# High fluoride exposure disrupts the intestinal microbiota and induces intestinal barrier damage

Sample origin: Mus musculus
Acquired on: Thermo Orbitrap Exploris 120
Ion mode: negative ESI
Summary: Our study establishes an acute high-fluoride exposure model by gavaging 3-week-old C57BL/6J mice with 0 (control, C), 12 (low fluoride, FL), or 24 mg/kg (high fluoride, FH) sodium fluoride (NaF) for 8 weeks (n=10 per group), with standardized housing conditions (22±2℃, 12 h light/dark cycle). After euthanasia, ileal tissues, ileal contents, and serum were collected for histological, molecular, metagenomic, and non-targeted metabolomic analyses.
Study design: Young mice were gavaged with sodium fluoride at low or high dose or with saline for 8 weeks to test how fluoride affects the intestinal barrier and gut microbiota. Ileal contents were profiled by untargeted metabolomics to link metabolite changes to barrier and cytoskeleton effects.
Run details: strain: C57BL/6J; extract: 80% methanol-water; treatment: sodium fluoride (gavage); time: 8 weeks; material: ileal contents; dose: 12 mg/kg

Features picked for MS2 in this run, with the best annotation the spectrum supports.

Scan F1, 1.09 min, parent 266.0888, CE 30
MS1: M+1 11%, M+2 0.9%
59.014;105 / 80.965;125 / 133.016;175 / 135.031;9999 C5H3N4O- / 150.042;7026 C5H4N5O- / 151.046;4760 / 176.057;454 C7H6N5O- / 177.060;715 / 220.986;107 / 221.980;134 / 266.089;1562 precursor
Annotation: Likely formula C10H13N5O4 ([M-H]-, ion C10H12N5O4-). Estimated probability 0.99.
Candidates for C10H13N5O4 [M-H]-, with the chance of each: 2'-Deoxyguanosine, N=c1nc(O)c2ncn(C3CC(O)C(CO)O3)c2[nH]1 0.30 | Nc1nc2nn(C3CC(O)C(CO)O3)cc2c(=O)[nH]1 0.03 | not listed 0.67

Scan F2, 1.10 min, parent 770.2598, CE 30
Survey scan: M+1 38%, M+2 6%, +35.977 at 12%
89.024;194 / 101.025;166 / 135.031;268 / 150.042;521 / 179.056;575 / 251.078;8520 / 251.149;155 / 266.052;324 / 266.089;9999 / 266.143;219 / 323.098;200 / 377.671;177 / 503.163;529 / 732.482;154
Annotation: No annotation.

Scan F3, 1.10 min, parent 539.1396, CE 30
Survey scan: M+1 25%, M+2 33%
89.025;881 C3H5O3- / 119.035;770 C4H7O4- / 161.046;1002 / 179.056;4931 / 221.066;1130 / 251.078;9999 / 251.110;746 C6H15N6O5- / 266.088;900 C9H16NO8- / 283.846;551 / 323.096;1351 / 341.107;641 / 503.161;5668 / 539.143;1113 precursor
Annotation: Ion formula C20H24ClN8O8-; adduct and structure open. This ion alone may not settle the call. Estimated probability 0.96.

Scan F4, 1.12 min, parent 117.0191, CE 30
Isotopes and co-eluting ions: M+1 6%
73.029;9999 C3H5O2- / 74.025;177 / 99.009;1211 C4H3O3- / 117.019;8568 precursor
Annotation: Ion formula C4H5O4-; adduct and structure open. Estimated probability 1.00.

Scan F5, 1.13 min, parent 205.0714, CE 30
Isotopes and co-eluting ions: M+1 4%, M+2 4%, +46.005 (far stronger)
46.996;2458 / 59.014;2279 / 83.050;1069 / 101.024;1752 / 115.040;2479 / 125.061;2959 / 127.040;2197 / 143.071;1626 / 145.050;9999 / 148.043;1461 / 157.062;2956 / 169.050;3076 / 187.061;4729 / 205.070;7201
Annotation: Not annotated.

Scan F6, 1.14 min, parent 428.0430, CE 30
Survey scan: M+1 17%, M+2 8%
57.035;323 / 128.035;567 C5H6NO3- / 143.046;798 C5H7N2O3- / 160.006;665 C5H6NO3S- / 175.019;349 / 227.067;408 / 239.067;752 / 283.103;1232 / 296.088;2300 / 314.099;2103 C12H16N3O7- / 330.074;808 / 346.069;570 / 348.086;9999 C12H18N3O7S- / 428.044;577 precursor
Annotation: Likely formula C12H19N3O10S2 ([M-H]-, ion C12H18N3O10S2-). Estimated probability 0.97.
Candidates for C12H19N3O10S2 [M-H]-, with the chance of each: CC(=O)NC(CCC(=O)NC(CSS(=O)(=O)O)C(=O)NCC(=O)O)C(=O)O (in silico) 0.22 | not listed 0.78

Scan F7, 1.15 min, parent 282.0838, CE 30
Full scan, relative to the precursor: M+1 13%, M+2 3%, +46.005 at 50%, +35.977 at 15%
61.988;125 / 96.961;112 / 107.907;219 / 114.056;216 / 133.016;127 / 150.042;9999 C5H4N5O- / 151.026;2956 C5H3N4O2- / 152.895;816 / 168.889;262 / 200.002;277 / 201.998;223 / 236.023;172 / 254.034;213 / 282.083;2783 precursor
Annotation: Ion formula C10H12N5O5-; adduct and structure open. Estimated probability 1.00.

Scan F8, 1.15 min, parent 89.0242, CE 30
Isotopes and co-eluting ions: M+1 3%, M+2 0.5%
41.003;163 C2HO- / 43.019;1433 C2H3O- / 59.014;158 C2H3O2- / 60.993;199 CHO3- / 71.014;71 C3H3O2- / 87.009;56 / 89.024;9999 precursor
Annotation: Ion formula C3H5O3-; adduct and structure open. Possibly formed in the source. Estimated probability 1.00.

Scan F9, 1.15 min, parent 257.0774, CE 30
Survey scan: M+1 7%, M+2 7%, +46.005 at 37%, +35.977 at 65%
124.040;1985 C6H6NO2- / 125.036;1544 C5H5N2O2- / 127.870;1176 / 128.035;9999 C5H6NO3- / 130.087;1001 / 167.046;3486 C7H7N2O3- / 169.098;1418 C8H13N2O2- / 213.087;3530 C9H13N2O4- / 219.983;4345 / 220.985;2497 / 221.980;4582 / 239.066;6562 / 239.991;844 / 257.077;6845 precursor
Annotation: Ion formula C10H13N2O6-; adduct and structure open. Estimated probability 1.00.

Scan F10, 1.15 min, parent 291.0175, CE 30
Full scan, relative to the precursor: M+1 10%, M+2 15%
61.988;448 / 94.981;460 CH3O3S- / 113.032;146 / 120.960;841 C2HO4S- / 125.873;481 / 128.035;517 / 138.971;610 C2H3O5S- / 209.043;162 / 213.994;419 / 228.987;193 / 229.017;9999 C9H9O5S- / 229.047;309 / 247.029;146 / 291.018;627 precursor
Annotation: Likely formula C10H12O8S ([M-H]-, ion C10H11O8S-). Estimated probability 0.92.
Candidates for C10H12O8S [M-H]-, with the chance of each: COc1cc(C(O)C(C(=O)O)S(=O)(=O)O)ccc1O (in silico) 0.20 | not listed 0.80

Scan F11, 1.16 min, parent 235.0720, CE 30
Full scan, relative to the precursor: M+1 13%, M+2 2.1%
72.009;695 C2H2NO2- / 80.965;604 / 86.025;968 C3H4NO2- / 101.941;1029 / 131.037;665 / 134.061;627 C8H8NO- / 144.045;875 C9H6NO- / 145.930;1084 / 146.061;2944 C9H8NO- / 148.040;9999 C8H6NO2- / 173.072;5439 C10H9N2O- / 190.051;2118 C10H8NO3- / 217.062;796 C11H9N2O3- / 235.072;8163 precursor
Annotation: Likely formula C11H12N2O4 ([M-H]-, ion C11H11N2O4-). Estimated probability 1.00.
Candidates for C11H12N2O4 [M-H]-, with the chance of each: Formylkynurenine, NC(CC(=O)c1ccccc1NC=O)C(=O)O 0.36 | 3-(3-hydroxy-2-oxo-2,3-dihydro-1H-indol-3-yl)-alanine, NC(CC1(O)C(=O)Nc2ccccc21)C(=O)O 0.24 | 2-amino-3-(1-hydroxy-2-oxo-3H-indol-3-yl)propanoic acid, NC(CC1C(=O)N(O)c2ccccc21)C(=O)O 0.10 | O=C(O)C1CC2(O)c3ccccc3NC2(O)N1 0.09 | O=C(O)C1CC2c3ccccc3N(O)C2(O)N1 0.08 | not listed 0.13

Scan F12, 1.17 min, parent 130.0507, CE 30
84.082;159 / 85.029;256 / 86.033;207 / 86.061;182 / 87.045;251 / 88.040;9999 C3H6NO2- / 130.051;3550 precursor
Annotation: Likely formula C5H9NO3 ([M-H]-, ion C5H8NO3-). Estimated probability 0.97.
Candidates for C5H9NO3 [M-H]-, with the chance of each: N-acetylalanine, CC(=O)NC(C)C(=O)O 0.50 | N-Acetyl-beta-alanine, CC(=O)NCCC(=O)O 0.17 | not listed 0.33
